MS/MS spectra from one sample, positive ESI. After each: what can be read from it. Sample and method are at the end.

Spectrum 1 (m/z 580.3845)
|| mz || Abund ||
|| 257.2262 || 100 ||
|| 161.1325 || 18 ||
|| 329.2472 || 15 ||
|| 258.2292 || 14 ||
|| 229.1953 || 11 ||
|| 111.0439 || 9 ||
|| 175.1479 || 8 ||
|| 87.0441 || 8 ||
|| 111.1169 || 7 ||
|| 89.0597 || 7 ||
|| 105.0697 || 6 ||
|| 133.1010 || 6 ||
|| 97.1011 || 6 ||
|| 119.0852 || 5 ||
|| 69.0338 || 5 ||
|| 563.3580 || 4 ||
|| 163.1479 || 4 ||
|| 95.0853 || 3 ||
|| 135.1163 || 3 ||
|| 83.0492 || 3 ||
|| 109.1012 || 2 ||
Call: C32H54NO8+ fits the precursor and fragments; [M+NH4]+ of C32H50O8. Structure not assigned. RT = 310 s.
Assigned peaks: m/z 563.3580 C32H51O8+ loss of NH3; m/z 329.2472 C22H33O2+; m/z 257.2262 C19H29+; m/z 229.1953 C17H25+; m/z 175.1479 C13H19+; m/z 161.1325 C12H17+; m/z 133.1010 C10H13+; m/z 119.0852 C9H11+; m/z 111.1169 C8H15+; m/z 111.0439 C6H7O2+; m/z 105.0697 C8H9+; m/z 97.1011 C7H13+; m/z 87.0441 C4H7O2+; m/z 69.0338 C4H5O+

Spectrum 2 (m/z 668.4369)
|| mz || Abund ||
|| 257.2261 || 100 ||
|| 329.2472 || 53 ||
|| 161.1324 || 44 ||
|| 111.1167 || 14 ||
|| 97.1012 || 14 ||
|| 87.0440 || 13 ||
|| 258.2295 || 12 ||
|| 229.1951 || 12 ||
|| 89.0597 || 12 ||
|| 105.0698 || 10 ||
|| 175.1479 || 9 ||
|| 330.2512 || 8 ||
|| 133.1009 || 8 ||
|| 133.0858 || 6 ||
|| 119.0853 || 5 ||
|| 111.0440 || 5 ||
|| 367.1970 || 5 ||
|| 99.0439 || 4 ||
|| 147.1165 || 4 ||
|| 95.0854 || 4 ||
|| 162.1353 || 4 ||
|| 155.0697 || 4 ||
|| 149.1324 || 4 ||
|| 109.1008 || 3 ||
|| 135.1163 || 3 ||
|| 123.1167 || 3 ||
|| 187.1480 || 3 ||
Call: Ion C36H62NO10+, likely [M+NH4]+ of C36H58O10; structure open. Confidence 0.78. RT = 305 s.
Assigned peaks: m/z 367.1970 C16H31O9+; m/z 329.2472 C22H33O2+; m/z 257.2261 C19H29+; m/z 229.1951 C17H25+; m/z 175.1479 C13H19+; m/z 161.1324 C12H17+; m/z 133.1009 C10H13+; m/z 119.0853 C9H11+; m/z 111.1167 C8H15+; m/z 111.0440 C6H7O2+; m/z 105.0698 C8H9+; m/z 99.0439 C5H7O2+; m/z 97.1012 C7H13+; m/z 87.0440 C4H7O2+

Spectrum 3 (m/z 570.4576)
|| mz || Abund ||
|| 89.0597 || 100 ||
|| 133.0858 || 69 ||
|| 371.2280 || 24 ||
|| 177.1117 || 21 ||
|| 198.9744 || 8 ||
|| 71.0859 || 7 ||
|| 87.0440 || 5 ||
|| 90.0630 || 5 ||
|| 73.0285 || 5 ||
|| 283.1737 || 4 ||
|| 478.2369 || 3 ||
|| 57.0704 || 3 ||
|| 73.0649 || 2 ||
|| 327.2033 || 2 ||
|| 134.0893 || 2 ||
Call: Ion C29H64NO9+, likely [M+NH4]+ of C29H60O9; structure open. Class: Organooxygen compounds. Confidence 0.95. RT = 304 s.
Chance of each structure for C29H60O9 [M+NH4]+: CCCCCCCCCCCC(C)OCCOCCOCCOCCOCCOCCOCCOCCO (0.26); CCCCCCCCCCCCCOCCOCCOCCOCCOCCOCCOCCOCCO (0.14); CCCCCCCCCCC(CC)OCCOCCOCCOCCOCCOCCOCCOCCO (in silico) (0.04); CCCCCCC(CCCCCC)OCCOCCOCCOCCOCCOCCOCCOCCO (in silico) (0.03); not listed (0.53)
Assigned peaks: m/z 371.2280 C16H35O9+; m/z 177.1117 C8H17O4+; m/z 133.0858 C6H13O3+; m/z 89.0597 C4H9O2+; m/z 87.0440 C4H7O2+; m/z 73.0285 C3H5O2+; m/z 71.0859 C5H11+

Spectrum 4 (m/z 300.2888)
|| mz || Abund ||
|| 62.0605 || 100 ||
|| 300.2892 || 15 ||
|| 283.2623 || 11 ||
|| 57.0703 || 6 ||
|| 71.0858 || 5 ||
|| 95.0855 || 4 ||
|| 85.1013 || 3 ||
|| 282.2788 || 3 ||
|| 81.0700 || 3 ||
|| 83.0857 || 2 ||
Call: [M+H]+ of Palmitoylethanolamide (C18H37NO2); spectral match. C(CCCCCCCCCCCC)CCC(=O)NCCO In shorthand, NAE 16:0. Chain, branch and double-bond positions are not determined. Class: Organic acids and derivatives > Carboximidic acids and derivatives. RT = 301 s.
Assigned peaks: m/z 300.2892 precursor; m/z 283.2623 C18H35O2+ loss of NH3; m/z 282.2788 C18H36NO+ loss of H2O; m/z 95.0855 C7H11+; m/z 85.1013 C6H13+; m/z 83.0857 C6H11+; m/z 81.0700 C6H9+; m/z 71.0858 C5H11+; m/z 62.0605 C2H8NO+; m/z 57.0703 C4H9+

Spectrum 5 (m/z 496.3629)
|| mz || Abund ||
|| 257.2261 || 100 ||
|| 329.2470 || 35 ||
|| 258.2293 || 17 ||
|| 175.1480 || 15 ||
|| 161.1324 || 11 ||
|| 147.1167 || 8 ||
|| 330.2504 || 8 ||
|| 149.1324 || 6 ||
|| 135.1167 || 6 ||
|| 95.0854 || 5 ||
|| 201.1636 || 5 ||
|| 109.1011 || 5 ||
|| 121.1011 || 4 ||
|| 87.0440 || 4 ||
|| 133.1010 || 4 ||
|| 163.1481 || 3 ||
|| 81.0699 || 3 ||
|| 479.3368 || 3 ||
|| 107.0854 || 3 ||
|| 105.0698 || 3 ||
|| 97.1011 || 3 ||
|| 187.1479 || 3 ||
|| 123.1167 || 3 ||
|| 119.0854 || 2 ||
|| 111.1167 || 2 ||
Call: Ion C28H50NO6+, likely [M+NH4]+ of C28H46O6; structure open. Class: Prenol lipids. Confidence 0.92. RT = 309 s.
Chance of each structure for C28H46O6 [M+NH4]+: CC(C)C1=CC2=CCC3C(C)(C(=O)OCCOCCOCCOCCO)CCCC3(C)C2CC1 (in silico) (0.07); C=CC1(C)CCC2C(=CCC3C(C)(C(=O)OCCOCCOCCOCCO)CCCC23C)C1 (in silico) (0.06); not listed (0.87)
Assigned peaks: m/z 257.2261 C19H29+; m/z 201.1636 C15H21+; m/z 175.1480 C13H19+; m/z 161.1324 C12H17+; m/z 149.1324 C11H17+; m/z 147.1167 C11H15+; m/z 135.1167 C10H15+; m/z 121.1011 C9H13+; m/z 109.1011 C8H13+; m/z 95.0854 C7H11+

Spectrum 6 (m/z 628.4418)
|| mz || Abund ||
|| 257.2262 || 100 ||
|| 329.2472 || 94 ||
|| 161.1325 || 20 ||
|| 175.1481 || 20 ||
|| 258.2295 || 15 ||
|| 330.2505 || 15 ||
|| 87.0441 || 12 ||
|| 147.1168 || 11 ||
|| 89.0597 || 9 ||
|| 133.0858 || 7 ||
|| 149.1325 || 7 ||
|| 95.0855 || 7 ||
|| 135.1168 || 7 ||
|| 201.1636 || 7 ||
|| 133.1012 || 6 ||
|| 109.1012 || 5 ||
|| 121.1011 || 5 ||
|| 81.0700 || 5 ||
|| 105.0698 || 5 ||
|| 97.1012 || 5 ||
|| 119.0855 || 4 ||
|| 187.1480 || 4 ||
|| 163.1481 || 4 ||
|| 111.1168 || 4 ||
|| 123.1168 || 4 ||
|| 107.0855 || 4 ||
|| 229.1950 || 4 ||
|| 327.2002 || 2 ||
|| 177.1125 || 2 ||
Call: Ion C34H62NO9+, likely [M+NH4]+ of C34H58O9; structure open. Class: Prenol lipids. Confidence 0.93. RT = 307 s.
Chance of each structure for C34H58O9 [M+NH4]+: CC(C)C1=CC2=CCC3C(C)(C(=O)OCCOCCOCCOCCOCCOCCOCCO)CCCC3(C)C2CC1 (in silico) (0.17); not listed (0.83)
Assigned peaks: m/z 329.2472 C22H33O2+; m/z 257.2262 C19H29+; m/z 201.1636 C15H21+; m/z 187.1480 C14H19+; m/z 175.1481 C13H19+; m/z 163.1481 C12H19+; m/z 161.1325 C12H17+; m/z 149.1325 C11H17+; m/z 147.1168 C11H15+; m/z 135.1168 C10H15+; m/z 133.1012 C10H13+; m/z 123.1168 C9H15+; m/z 121.1011 C9H13+; m/z 119.0855 C9H11+; m/z 111.1168 C8H15+; m/z 109.1012 C8H13+; m/z 105.0698 C8H9+; m/z 97.1012 C7H13+; m/z 95.0855 C7H11+; m/z 87.0441 C4H7O2+; m/z 81.0700 C6H9+

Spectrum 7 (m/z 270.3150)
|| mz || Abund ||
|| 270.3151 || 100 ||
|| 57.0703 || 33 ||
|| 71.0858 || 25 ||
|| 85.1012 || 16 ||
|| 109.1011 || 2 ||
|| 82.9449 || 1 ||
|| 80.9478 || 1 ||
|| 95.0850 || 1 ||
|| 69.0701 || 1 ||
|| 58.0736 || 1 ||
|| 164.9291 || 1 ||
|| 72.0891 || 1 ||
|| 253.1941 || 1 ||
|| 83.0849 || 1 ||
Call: Composition C18H40N+; not identified further. Class: Organonitrogen compounds. Confidence 1.00. RT = 302 s.
Assigned peaks: m/z 270.3151 precursor; m/z 85.1012 C6H13+; m/z 71.0858 C5H11+; m/z 57.0703 C4H9+

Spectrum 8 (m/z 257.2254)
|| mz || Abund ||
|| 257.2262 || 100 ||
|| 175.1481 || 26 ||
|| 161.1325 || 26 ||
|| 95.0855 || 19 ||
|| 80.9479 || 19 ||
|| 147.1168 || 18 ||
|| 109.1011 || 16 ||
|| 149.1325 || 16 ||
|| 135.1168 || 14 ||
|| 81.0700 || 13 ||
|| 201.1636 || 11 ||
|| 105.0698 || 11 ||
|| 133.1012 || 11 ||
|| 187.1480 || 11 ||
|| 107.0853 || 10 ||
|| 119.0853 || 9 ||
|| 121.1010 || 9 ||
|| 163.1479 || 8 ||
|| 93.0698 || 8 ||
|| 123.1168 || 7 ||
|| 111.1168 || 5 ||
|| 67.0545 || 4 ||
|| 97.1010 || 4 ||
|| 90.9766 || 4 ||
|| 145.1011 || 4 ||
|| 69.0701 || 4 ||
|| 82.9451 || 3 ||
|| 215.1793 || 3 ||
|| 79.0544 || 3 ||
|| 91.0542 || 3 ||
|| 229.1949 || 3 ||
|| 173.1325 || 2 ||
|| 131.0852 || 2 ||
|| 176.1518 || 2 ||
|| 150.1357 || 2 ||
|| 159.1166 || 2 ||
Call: Composition C19H29+; not identified further. Class: Steroids and steroid derivatives. Confidence 1.00. RT = 311 s.
Chance of each structure: Androstane-3,17-diol, CC12CCC3C(CCC4CC(O)CCC43C)C1CCC2O as [M+H-2H2O]+ (0.17); CC12CCCC1C1CC=C3CC(O)CCC3(C)C1CC2 as [M+H-H2O]+ (0.09); CC12CCCC=C1CCC1C2CCC2(C)C(O)CCC12 as [M+H-H2O]+ (0.09); not listed (0.65)
Assigned peaks: m/z 257.2262 precursor; m/z 229.1949 C17H25+ loss of C2H4; m/z 215.1793 C16H23+ loss of C3H6; m/z 201.1636 C15H21+ loss of C4H8; m/z 187.1480 C14H19+ loss of C5H10; m/z 175.1481 C13H19+ loss of C6H10; m/z 173.1325 C13H17+ loss of C6H12; m/z 163.1479 C12H19+ loss of C7H10; m/z 161.1325 C12H17+ loss of C7H12; m/z 159.1166 C12H15+ loss of C7H14; m/z 149.1325 C11H17+; m/z 147.1168 C11H15+; m/z 145.1011 C11H13+; m/z 135.1168 C10H15+; m/z 133.1012 C10H13+; m/z 131.0852 C10H11+; m/z 123.1168 C9H15+; m/z 121.1010 C9H13+; m/z 119.0853 C9H11+; m/z 111.1168 C8H15+; m/z 109.1011 C8H13+; m/z 107.0853 C8H11+; m/z 105.0698 C8H9+; m/z 97.1010 C7H13+; m/z 95.0855 C7H11+; m/z 93.0698 C7H9+; m/z 91.0542 C7H7+; m/z 81.0700 C6H9+; m/z 79.0544 C6H7+; m/z 69.0701 C5H9+; m/z 67.0545 C5H7+

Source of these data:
Species: Leptospira
Instrument: Q Exactive
Preparation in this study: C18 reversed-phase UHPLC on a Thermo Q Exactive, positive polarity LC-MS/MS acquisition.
Method: C18 RP-UHPLC Q Exactive positive mode
Medium: EMJH medium
Repository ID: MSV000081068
